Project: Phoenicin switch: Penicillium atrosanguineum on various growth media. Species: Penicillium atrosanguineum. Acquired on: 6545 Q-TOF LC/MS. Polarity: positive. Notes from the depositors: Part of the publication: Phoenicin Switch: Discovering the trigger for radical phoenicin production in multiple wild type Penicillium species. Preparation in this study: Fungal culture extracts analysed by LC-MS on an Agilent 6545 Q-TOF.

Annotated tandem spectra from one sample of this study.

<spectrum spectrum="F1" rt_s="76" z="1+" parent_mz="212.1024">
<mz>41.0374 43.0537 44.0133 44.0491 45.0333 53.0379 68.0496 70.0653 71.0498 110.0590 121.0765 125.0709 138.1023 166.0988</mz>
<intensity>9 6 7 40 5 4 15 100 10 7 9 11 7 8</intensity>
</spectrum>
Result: Ion C9H14N3O3+, likely [M+H]+ of C9H13N3O3; structure open. Likely class: Carboxylic acids and derivatives.
Assigned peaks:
  41.0374: C3H5+
  43.0537: C3H7+
  44.0133: CH2NO+
  44.0491: C2H6N+
  45.0333: C2H5O+
  53.0379: C4H5+
  68.0496: C4H6N+
  70.0653: C4H8N+
  71.0498: C4H7O+
  110.0590: C6H8NO+
  121.0765: C7H9N2+
  125.0709: C6H9N2O+
  138.1023: C7H12N3+

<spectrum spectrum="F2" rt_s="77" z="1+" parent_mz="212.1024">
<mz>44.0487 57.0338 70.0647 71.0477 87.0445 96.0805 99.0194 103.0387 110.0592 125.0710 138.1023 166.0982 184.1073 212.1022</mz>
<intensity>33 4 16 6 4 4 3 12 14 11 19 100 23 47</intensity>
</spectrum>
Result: Ion C9H14N3O3+, likely [M+H]+ of C9H13N3O3; structure open. Likely class: Carboxylic acids and derivatives.
Assigned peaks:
  44.0487: C2H6N+
  57.0338: C3H5O+
  70.0647: C4H8N+
  87.0445: C4H7O2+
  103.0387: C4H7O3+
  110.0592: C6H8NO+
  125.0710: C6H9N2O+
  138.1023: C7H12N3+
  166.0982: C8H12N3O+
  184.1073: C8H14N3O2+
  212.1022: C9H14N3O3+ (precursor)

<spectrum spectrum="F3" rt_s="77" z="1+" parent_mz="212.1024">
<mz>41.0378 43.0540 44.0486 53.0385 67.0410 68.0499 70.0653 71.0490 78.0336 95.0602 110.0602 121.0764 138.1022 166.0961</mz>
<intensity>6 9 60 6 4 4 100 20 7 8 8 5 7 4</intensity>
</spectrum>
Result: Ion formula probably C9H14N3O3+.
Assigned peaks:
  41.0378: C3H5+
  43.0540: C3H7+
  44.0486: C2H6N+
  53.0385: C4H5+
  68.0499: C4H6N+
  70.0653: C4H8N+
  71.0490: C4H7O+
  78.0336: C5H4N+
  95.0602: C5H7N2+
  110.0602: C6H8NO+
  121.0764: C7H9N2+
  138.1022: C7H12N3+
  166.0961: C8H12N3O+

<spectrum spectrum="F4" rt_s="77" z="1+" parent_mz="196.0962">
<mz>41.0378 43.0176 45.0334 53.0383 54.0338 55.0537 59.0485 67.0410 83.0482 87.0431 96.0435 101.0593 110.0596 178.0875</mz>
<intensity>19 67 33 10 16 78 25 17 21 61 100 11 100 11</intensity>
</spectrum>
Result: The ion is C10H14NO3+.
Assigned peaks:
  41.0378: C3H5+
  43.0176: C2H3O+
  45.0334: C2H5O+
  53.0383: C4H5+
  54.0338: C3H4N+
  55.0537: C4H7+
  59.0485: C3H7O+
  83.0482: C5H7O+
  87.0431: C4H7O2+
  96.0435: C5H6NO+
  101.0593: C5H9O2+
  110.0596: C6H8NO+

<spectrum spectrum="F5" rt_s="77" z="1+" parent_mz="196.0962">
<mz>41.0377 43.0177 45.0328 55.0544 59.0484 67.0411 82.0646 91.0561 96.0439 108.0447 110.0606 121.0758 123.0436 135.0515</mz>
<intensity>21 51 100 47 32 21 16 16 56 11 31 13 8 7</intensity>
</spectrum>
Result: The ion is C10H14NO3+.
Assigned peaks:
  41.0377: C3H5+
  43.0177: C2H3O+
  45.0328: C2H5O+
  55.0544: C4H7+
  59.0484: C3H7O+
  82.0646: C5H8N+
  96.0439: C5H6NO+
  108.0447: C6H6NO+
  110.0606: C6H8NO+
  123.0436: C7H7O2+
